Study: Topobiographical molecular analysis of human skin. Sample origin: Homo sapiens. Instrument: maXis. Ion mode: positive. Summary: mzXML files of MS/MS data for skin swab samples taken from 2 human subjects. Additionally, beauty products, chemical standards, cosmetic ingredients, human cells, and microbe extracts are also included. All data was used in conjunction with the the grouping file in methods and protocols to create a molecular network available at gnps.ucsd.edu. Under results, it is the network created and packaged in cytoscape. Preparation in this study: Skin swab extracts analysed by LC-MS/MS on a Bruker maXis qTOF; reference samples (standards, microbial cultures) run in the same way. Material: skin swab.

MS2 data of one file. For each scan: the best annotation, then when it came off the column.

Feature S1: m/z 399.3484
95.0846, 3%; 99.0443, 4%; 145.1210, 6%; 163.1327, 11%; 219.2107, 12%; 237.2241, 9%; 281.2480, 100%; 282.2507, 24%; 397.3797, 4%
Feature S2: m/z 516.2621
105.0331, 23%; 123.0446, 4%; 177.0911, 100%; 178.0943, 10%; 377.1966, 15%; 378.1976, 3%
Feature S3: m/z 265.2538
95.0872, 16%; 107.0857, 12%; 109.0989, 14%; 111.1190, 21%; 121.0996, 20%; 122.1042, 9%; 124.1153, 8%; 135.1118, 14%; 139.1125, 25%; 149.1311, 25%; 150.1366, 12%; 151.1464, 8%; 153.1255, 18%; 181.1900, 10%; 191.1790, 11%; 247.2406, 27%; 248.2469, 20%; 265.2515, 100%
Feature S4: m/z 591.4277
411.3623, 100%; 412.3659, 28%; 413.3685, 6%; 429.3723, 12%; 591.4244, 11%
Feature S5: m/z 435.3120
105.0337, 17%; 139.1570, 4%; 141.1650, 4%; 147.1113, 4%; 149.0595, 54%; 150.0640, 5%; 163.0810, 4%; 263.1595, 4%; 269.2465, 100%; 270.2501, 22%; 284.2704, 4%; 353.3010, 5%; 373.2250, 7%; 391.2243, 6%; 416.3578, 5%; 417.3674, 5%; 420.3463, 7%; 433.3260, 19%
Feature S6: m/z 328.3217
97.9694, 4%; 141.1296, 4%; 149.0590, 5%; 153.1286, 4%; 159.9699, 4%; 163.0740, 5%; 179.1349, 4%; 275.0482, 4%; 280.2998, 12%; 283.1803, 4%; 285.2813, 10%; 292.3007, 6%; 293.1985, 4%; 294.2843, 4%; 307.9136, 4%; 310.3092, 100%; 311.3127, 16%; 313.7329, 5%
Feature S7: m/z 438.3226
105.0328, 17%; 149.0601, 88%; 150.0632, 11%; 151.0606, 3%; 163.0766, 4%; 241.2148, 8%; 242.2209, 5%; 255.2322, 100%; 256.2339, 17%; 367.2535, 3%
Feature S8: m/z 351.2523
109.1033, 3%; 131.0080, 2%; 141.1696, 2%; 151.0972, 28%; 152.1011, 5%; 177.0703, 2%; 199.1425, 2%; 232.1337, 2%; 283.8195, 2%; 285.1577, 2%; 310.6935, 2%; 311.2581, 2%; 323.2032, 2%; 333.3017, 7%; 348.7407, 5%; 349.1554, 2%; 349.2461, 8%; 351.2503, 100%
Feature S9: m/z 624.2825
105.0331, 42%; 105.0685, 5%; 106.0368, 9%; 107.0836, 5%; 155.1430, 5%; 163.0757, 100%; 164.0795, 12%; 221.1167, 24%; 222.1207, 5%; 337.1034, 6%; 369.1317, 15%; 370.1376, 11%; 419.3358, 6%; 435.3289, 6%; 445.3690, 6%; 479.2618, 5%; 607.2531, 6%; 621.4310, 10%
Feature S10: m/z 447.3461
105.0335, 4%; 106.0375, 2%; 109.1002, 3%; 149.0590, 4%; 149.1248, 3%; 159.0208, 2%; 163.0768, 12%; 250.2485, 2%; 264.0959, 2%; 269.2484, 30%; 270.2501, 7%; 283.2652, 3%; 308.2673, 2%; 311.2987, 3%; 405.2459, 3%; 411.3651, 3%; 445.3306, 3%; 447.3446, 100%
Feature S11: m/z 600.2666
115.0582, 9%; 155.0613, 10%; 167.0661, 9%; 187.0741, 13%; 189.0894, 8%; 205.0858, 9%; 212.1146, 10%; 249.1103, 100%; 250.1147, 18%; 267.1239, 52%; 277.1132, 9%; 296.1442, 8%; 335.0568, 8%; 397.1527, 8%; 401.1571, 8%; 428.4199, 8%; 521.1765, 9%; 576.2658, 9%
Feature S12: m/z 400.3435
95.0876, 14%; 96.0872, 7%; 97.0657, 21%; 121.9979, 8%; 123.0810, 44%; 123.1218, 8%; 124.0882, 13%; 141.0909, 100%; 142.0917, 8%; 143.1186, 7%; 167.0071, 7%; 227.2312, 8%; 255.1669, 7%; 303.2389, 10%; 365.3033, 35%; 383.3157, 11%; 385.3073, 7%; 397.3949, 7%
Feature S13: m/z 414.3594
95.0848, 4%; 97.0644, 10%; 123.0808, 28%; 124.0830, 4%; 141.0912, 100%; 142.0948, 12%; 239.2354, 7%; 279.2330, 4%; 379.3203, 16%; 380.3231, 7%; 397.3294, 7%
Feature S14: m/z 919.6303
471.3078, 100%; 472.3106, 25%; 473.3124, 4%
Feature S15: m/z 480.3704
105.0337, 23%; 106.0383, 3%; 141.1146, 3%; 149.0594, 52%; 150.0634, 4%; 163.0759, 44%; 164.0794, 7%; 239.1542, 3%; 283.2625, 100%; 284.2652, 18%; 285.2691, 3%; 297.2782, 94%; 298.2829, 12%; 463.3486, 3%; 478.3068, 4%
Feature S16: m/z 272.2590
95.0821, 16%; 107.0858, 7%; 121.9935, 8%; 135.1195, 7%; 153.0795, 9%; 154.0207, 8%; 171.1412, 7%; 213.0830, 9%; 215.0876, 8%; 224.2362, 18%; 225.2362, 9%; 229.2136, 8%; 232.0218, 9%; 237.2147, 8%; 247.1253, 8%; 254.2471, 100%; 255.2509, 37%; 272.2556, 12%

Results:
S1 (399.3484): C24H47O4+; most likely C24H46O4 as [M+H]+. No structure assigned. tR 522 s.
Ranked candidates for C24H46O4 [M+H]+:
- CCCCCCC=CCCCCCCCC(=O)OCCOCCOCCCC (in silico) 0.21
- something else 0.79
Annotated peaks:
- 145.1210 C8H17O2+
- 163.1327 C8H19O3+
- 219.2107 C16H27+
- 281.2480 C18H33O2+
S2 (516.2621): C28H38NO8+; most likely C28H34O8 as [M+NH4]+. No structure assigned. (p = 0.91). tR 407 s.
Annotated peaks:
- 105.0331 C7H5O+
- 177.0911 C11H13O2+
S3 (265.2538): Composition C18H33O+; not identified further. tR 466 s.
Annotated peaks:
- 107.0857 C8H11+
- 109.0989 C8H13+
- 121.0996 C9H13+
- 139.1125 C9H15O+
- 149.1311 C11H17+
- 151.1464 C11H19+
- 153.1255 C10H17O+
- 191.1790 C14H23+ (loss of C4H10O)
- 247.2406 C18H31+ (loss of H2O)
- 265.2515 C18H33O+ precursor
S4 (591.4277): C35H59O7+; most likely C35H58O7 as [M+H]+. No structure assigned. tR 435 s.
Ranked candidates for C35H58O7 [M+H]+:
- CCC(CCC(C)C1CCC2C3C(=O)C=C4CC(OC5OC(CO)C(O)C(O)C5O)CCC4(C)C3CCC12C)C(C)C 0.47
- something else 0.53
Annotated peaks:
- 411.3623 C29H47O+
- 429.3723 C29H49O2+
- 591.4244 C35H59O7+ precursor
S5 (435.3120): C26H43O5+; most likely C26H42O5 as [M+H]+. No structure assigned. tR 510 s.
Ranked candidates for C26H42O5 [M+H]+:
- CCCCCCCCCCCCCCC(=O)OCCOCCOC(=O)c1ccccc1 (in silico) 0.16
- something else 0.84
Annotated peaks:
- 105.0337 C7H5O+
- 149.0595 C9H9O2+
- 269.2465 C17H33O2+
- 353.3010 C22H41O3+ (loss of C4H2O2)
S6 (328.3217): Composition C20H42NO2+; not identified further. (p = 0.96). tR 351 s.
Annotated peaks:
- 280.2998 C19H38N+ (loss of CH4O2)
- 292.3007 C20H38N+ (loss of 2 H2O)
- 310.3092 C20H40NO+ (loss of H2O)
S7 (438.3226): C25H44NO5+; most likely C25H40O5 as [M+NH4]+. No structure assigned. tR 496 s.
Ranked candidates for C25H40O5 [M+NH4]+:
- CCCCCCCCCCCCCC(=O)OCCOCCOC(=O)c1ccccc1 (in silico) 0.21
- something else 0.79
Annotated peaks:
- 105.0328 C7H5O+
- 149.0601 C9H9O2+
- 241.2148 C15H29O2+
- 255.2322 C16H31O2+
S8 (351.2523): Composition C19H36NaO4+; not identified further. Another ion of the same compound would help confirm this. (p = 0.91). tR 406 s.
Annotated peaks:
- 151.0972 C6H15O4+
- 311.2581 C19H35O3+ (loss of HNaO)
S9 (624.2825): C34H42NO10+; most likely C34H38O10 as [M+NH4]+. No structure assigned. (p = 0.90). tR 418 s.
Annotated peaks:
- 105.0331 C7H5O+
- 105.0685 C8H9+
- 107.0836 C8H11+
- 155.1430 C10H19O+
- 163.0757 C10H11O2+
- 221.1167 C13H17O3+
- 337.1034 C20H17O5+
- 369.1317 C21H21O6+
- 607.2531 C34H39O10+ (loss of NH3)
S10 (447.3461): C26H48NaO4+; most likely C26H48O4 as [M+Na]+. No structure assigned. Another ion of the same compound would help confirm this. tR 528 s.
Annotated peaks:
- 105.0335 C7H5O+
- 109.1002 C8H13+
- 149.0590 C9H9O2+
- 269.2484 C17H33O2+
- 447.3446 C26H48NaO4+ precursor
S11 (600.2666): Composition C28H42NO13+; not identified further. tR 160 s.
Annotated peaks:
- 187.0741 C12H11O2+
- 189.0894 C12H13O2+
- 205.0858 C12H13O3+
- 249.1103 C14H17O4+
- 335.0568 C12H15O11+
S12 (400.3435): C23H46NO4+; most likely C23H42O4 as [M+NH4]+. No structure assigned. tR 480 s.
Annotated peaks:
- 97.0657 C6H9O+
- 123.0810 C8H11O+
- 141.0909 C8H13O2+
- 365.3033 C23H41O3+ (loss of H2O + NH3)
- 383.3157 C23H43O4+ (loss of NH3)
S13 (414.3594): C24H48NO4+; most likely C24H44O4 as [M+NH4]+. No structure assigned. tR 501 s.
Annotated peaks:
- 97.0644 C6H9O+
- 123.0808 C8H11O+
- 141.0912 C8H13O2+
- 239.2354 C16H31O+
- 379.3203 C24H43O3+ (loss of H2O + NH3)
- 397.3294 C24H45O4+ (loss of NH3)
S14 (919.6303): Composition C54H88NaO10+; not identified further. tR 529 s.
S15 (480.3704): C28H50NO5+; most likely C28H46O5 as [M+NH4]+. No structure assigned. (p = 0.95). tR 539 s.
Annotated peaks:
- 105.0337 C7H5O+
- 149.0594 C9H9O2+
- 163.0759 C10H11O2+
- 283.2625 C18H35O2+
- 297.2782 C19H37O2+
S16 (272.2590): C16H34NO2+; most likely C16H33NO2 as [M+H]+. No structure assigned. tR 286 s.
Annotated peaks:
- 107.0858 C8H11+
- 224.2362 C15H30N+ (loss of CH4O2)
- 229.2136 C14H29O2+ (loss of C2H5N)
- 254.2471 C16H32NO+ (loss of H2O)
